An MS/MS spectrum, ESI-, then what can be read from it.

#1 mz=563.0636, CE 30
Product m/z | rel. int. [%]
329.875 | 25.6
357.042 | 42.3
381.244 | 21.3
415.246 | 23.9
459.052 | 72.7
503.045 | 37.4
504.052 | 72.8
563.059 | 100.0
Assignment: No confident match or formula. RT = 5.0 min

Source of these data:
Species: Staphylococcus xylosus
Acquired on: Thermo Orbitrap Exploris 120
Material: sterilized milk culture
Method: negative ion mode
Treatment: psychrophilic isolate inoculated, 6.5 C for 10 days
Group: psychrophile
Strain: isolate E63
Sample: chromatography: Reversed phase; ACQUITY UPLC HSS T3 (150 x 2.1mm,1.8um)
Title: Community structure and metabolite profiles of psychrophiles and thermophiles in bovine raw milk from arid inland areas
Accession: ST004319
